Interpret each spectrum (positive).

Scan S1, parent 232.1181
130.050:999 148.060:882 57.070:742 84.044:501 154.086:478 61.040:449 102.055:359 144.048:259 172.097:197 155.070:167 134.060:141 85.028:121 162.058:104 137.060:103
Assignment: Assigned ions: 148.060 C5H10NO4+, 130.050 C5H8NO3+. Ion C10H18NO5+, likely [M+H]+ of C10H17NO5; structure open. Class: Carboxylic acids and derivatives. tR 1.2 min.
Possible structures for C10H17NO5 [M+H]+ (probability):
  CC(C)CC(=O)NC(CCC(=O)O)C(=O)O (0.19)
  2-(2-methylbutanoylamino)pentanedioic acid, CCC(C)C(=O)NC(CCC(=O)O)C(=O)O (0.10)
  other (0.71)

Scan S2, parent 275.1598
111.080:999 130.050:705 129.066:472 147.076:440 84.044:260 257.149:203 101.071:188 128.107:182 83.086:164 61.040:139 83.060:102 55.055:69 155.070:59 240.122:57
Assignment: Fragment formulas: 147.076 C5H11N2O3+, 130.050 C5H8NO3+, 129.066 C5H9N2O2+, 111.080 C7H11O+. Ion C12H23N2O5+, likely [M+H]+ of C12H22N2O5; structure open. Class: Carboxylic acids and derivatives. tR 1.2 min.
Possible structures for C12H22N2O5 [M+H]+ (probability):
  N(2)-(3-hydroxy-3-methylhexanoyl)-glutamine, CCCC(C)(O)CC(=O)NC(CCC(N)=O)C(=O)O (0.06)
  5-amino-2-(3-hydroxyheptanoylamino)-5-oxopentanoic acid, CCCCC(O)CC(=O)NC(CCC(N)=O)C(=O)O (in silico) (0.04)
  other (0.90)

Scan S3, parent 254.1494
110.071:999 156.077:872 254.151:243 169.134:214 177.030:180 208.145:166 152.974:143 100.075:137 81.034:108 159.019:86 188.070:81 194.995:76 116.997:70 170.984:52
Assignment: Main product ions: 156.077 C6H10N3O2+, 110.071 C5H8N3+. Level 3: C12H19N3O3 | [M+H]+ | N(C(=O)CCCCC)C(Cc1c[nH]cn1)C(=O)O or isomer. tR 1.2 min.

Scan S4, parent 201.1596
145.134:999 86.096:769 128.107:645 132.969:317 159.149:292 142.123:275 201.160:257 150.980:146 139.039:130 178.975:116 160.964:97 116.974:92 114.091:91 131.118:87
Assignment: Fragment formulas: 159.149 C8H19N2O+, 145.134 C7H17N2O+, 128.107 C7H14NO+, 86.096 C5H12N+. The ion is C10H21N2O2+. Class: Carboxylic acids and derivatives. tR 1.2 min.

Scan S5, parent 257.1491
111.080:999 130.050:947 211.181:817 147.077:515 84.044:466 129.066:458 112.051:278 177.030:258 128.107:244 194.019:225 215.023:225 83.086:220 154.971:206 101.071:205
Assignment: Assigned ions: 147.077 C5H11N2O3+, 130.050 C5H8NO3+, 111.080 C7H11O+, 84.044 C4H6NO+. Ion C12H21N2O4+, likely [M+H]+ of C12H20N2O4; structure open. Class: Carboxylic acids and derivatives. tR 1.2 min.

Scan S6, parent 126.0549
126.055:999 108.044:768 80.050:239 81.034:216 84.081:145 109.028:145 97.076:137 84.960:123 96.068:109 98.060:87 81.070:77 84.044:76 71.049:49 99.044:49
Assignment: Fragments: 108.044 C6H6NO+, 80.050 C5H6N+. The ion is C6H8NO2+. tR 1.2 min.

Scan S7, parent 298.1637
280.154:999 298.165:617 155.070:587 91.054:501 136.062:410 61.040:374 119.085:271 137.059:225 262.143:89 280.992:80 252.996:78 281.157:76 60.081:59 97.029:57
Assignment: Fragments: 280.154 C15H22NO4+, 155.070 C8H11O3+. Ion C15H24NO5+, likely [M+H]+ of C15H23NO5; structure open. tR 1.2 min.

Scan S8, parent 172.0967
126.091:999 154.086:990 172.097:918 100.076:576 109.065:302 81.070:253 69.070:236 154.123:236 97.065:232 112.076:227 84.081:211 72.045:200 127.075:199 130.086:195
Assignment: Peaks explained: 154.086 C8H12NO2+, 126.091 C7H12NO+, 100.076 C5H10NO+. The ion is C8H14NO3+. tR 1.2 min.

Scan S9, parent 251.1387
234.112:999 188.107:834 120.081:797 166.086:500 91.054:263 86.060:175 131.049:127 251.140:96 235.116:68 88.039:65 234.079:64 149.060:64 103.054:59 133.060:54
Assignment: Peaks explained: 234.112 C13H16NO3+, 188.107 C12H14NO+, 166.086 C9H12NO2+, 120.081 C8H10N+. Ion C13H19N2O3+, likely [M+H]+ of C13H18N2O3; structure open. Class: Carboxylic acids and derivatives. tR 1.3 min.
Possible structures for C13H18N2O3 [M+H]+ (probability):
  2-(4-aminobutanoylamino)-3-phenylpropanoic acid, NCCCC(=O)NC(Cc1ccccc1)C(=O)O (in silico) (0.21)
  other (0.79)

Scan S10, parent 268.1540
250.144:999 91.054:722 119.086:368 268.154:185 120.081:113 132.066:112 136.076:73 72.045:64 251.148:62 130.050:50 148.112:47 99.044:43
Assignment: Fragments: 250.144 C14H20NO3+, 120.081 C8H10N+, 119.086 C9H11+, 91.054 C7H7+. Ion C14H22NO4+, likely [M+H]+ of C14H21NO4; structure open. tR 1.3 min.

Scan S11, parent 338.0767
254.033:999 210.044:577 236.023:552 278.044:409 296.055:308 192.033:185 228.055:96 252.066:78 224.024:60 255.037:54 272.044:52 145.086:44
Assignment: Not annotated. tR 1.3 min.

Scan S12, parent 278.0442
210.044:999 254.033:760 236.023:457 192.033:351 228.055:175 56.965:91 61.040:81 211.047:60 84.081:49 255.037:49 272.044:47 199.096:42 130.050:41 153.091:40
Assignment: Unassigned. tR 1.3 min.

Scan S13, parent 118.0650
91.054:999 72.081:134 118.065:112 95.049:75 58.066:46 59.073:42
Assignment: The ion is C8H8N+. tR 1.3 min.

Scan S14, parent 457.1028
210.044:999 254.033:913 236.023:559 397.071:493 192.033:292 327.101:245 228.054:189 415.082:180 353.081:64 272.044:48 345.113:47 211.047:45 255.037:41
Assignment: Not annotated. tR 1.3 min.

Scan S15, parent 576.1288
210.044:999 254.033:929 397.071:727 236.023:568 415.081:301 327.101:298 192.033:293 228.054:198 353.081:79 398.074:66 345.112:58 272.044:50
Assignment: No annotation. tR 1.3 min.

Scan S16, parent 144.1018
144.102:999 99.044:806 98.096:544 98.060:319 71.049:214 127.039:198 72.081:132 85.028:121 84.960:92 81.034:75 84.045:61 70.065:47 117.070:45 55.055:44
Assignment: Fragments: 99.044 C5H7O2+, 98.096 C6H12N+, 98.060 C5H8NO+. The ion is C7H14NO2+. tR 1.3 min.

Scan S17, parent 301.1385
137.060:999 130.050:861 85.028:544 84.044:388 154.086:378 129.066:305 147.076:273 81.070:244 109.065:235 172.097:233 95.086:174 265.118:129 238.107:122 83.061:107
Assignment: Assigned ions: 137.060 C8H9O2+, 130.050 C5H8NO3+, 85.028 C4H5O2+, 84.044 C4H6NO+. Ion C13H21N2O6+, likely [M+H]+ of C13H20N2O6; structure open. Class: Carboxylic acids and derivatives. tR 1.3 min.

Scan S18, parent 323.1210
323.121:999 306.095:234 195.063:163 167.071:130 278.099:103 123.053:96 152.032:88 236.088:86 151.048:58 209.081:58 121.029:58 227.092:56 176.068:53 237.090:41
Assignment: Ion C13H20N2NaO6+, likely [M+Na]+ of C13H20N2O6; structure open. Class: Carboxylic acids and derivatives. tR 1.3 min.

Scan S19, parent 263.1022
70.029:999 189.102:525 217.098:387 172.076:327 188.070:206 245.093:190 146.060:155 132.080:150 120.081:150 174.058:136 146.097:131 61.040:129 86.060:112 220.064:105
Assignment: Main product ions: 245.093 C13H13N2O3+, 217.098 C12H13N2O2+, 189.102 C11H13N2O+, 188.070 C11H10NO2+, 172.076 C11H10NO+, 70.029 C3H4NO+. Ion C13H15N2O4+, likely [M+H]+ of C13H14N2O4; structure open. Class: Carboxylic acids and derivatives. tR 1.3 min.
Possible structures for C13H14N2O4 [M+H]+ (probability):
  O=C(O)CC1NC(=O)C(Cc2ccccc2)NC1=O (0.24)
  2-(3-amino-2,5-dioxopyrrolidin-1-yl)-3-phenylpropanoic acid, NC1CC(=O)N(C(Cc2ccccc2)C(=O)O)C1=O (0.04)
  6-amino-3-benzyl-1,4-oxazocane-2,5,8-trione, NC1CC(=O)OC(=O)C(Cc2ccccc2)NC1=O (0.04)
  5-benzyl-1-methyl-3,6-dioxopiperazine-2-carboxylic acid, CN1C(=O)C(Cc2ccccc2)NC(=O)C1C(=O)O (0.04)
  other (0.64)

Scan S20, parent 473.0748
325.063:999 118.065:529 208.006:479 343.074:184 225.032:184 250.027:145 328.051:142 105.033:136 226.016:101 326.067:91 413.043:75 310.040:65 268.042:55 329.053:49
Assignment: Not annotated. tR 1.4 min.

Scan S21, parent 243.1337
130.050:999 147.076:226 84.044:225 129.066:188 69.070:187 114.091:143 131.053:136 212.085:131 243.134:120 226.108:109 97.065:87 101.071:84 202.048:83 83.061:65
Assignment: Main product ions: 147.076 C5H11N2O3+, 130.050 C5H8NO3+, 129.066 C5H9N2O2+, 84.044 C4H6NO+. Ion C11H19N2O4+, likely [M+H]+ of C11H18N2O4; structure open. Class: Carboxylic acids and derivatives. tR 1.4 min.

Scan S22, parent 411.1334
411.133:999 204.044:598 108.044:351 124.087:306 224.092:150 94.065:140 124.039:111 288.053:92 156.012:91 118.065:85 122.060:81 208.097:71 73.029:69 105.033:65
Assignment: Main product ions: 288.053 C11H14NO6S+, 224.092 C11H14NO4+, 124.087 C6H10N3+, 124.039 C6H6NO2+, 108.044 C6H6NO+, 94.065 C6H8N+. Ion C17H23N4O6S+, likely [M+H]+ of C17H22N4O6S; structure open. Class: Benzene and substituted derivatives. tR 1.4 min.
Possible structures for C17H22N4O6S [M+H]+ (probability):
  Cc1cc(C)nc(NS(=O)(=O)c2ccc(NC3OCC(O)C(O)C3O)cc2)n1 (in silico) (0.22)
  other (0.78)

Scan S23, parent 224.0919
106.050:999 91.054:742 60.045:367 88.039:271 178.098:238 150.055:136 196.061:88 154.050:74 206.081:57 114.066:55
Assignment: Diagnostic: 91.054 benzyl/tropylium. C11H13NO4, [M+H]+: O=C(Cc1ccccc1)NC(CO)C(=O)O or an isomer (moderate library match). Possibly an in-source product of S22. tR 1.4 min.

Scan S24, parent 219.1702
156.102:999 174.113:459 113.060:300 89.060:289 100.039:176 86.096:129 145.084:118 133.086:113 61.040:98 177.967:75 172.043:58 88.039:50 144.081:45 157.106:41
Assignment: Fragments: 174.113 C8H16NO3+, 156.102 C8H14NO2+. Ion C10H23N2O3+, likely [M+NH4]+ of C10H19NO3; structure open. tR 1.4 min.

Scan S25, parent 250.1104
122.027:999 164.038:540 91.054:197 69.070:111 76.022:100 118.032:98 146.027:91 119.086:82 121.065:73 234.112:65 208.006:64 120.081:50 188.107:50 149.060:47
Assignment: Fragments: 164.038 C5H10NO3S+, 122.027 C3H8NO2S+, 91.054 C7H7+. Ion C10H20NO4S+, likely [M+H]+ of C10H19NO4S; structure open. Class: Carboxylic acids and derivatives. tR 1.4 min.
Possible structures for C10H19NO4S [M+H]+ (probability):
  N-acetylfelinine*, CC(=O)NC(CSC(C)(C)CCO)C(=O)O (0.18)
  other (0.82)

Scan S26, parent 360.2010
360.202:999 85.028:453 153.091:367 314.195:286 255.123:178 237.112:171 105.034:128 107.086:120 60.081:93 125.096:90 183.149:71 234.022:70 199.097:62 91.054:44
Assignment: Fragments: 314.195 C16H28NO5+, 153.091 C9H13O2+, 85.028 C4H5O2+. Ion C17H30NO7+, likely [M+H]+ of C17H29NO7; structure open. Class: Fatty Acyls. tR 1.5 min.

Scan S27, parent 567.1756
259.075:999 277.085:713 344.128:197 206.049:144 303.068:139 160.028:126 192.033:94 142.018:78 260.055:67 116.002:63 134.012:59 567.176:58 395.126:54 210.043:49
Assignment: No annotation. tR 1.5 min.

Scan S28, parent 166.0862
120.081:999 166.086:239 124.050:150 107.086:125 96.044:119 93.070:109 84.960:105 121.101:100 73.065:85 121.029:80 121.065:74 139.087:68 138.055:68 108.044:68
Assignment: Fragment formulas: 120.081 C8H10N+, 107.086 C8H11+, 96.044 C5H6NO+, 93.070 C7H9+. Ion C9H12NO2+, likely [M+H]+ of C9H11NO2; structure open. tR 1.5 min.
Possible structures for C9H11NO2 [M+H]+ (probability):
  Phenylalanine, NC(Cc1ccccc1)C(=O)O (0.21)
  other (0.79)

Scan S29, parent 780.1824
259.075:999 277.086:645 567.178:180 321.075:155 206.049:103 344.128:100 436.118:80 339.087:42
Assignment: No annotation. tR 1.5 min.

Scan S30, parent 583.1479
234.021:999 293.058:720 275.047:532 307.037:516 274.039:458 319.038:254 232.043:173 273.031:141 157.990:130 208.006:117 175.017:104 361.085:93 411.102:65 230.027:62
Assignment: Unknown. tR 1.5 min.

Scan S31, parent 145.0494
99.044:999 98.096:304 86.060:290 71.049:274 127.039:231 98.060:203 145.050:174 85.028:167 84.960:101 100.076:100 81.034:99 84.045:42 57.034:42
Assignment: Fragment formulas: 127.039 C6H7O3+, 99.044 C5H7O2+, 85.028 C4H5O2+, 71.049 C4H7O+. The ion is C6H9O4+. tR 1.5 min.

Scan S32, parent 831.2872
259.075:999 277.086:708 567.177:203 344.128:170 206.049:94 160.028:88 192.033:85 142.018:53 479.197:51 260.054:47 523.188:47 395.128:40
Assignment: Unknown. tR 1.5 min.

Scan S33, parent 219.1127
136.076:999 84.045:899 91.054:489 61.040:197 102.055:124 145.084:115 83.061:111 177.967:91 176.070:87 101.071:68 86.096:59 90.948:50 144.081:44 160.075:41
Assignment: The ion is C12H15N2O2+. tR 1.6 min.

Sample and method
Source: Homo sapiens
MS platform: Q Exactive
Method: C18 RP-UHPLC, positive mode, Q Exactive
Material: urine
Clinical group: no diabetes, overweight
Data set: IIN - Seed Urine Data
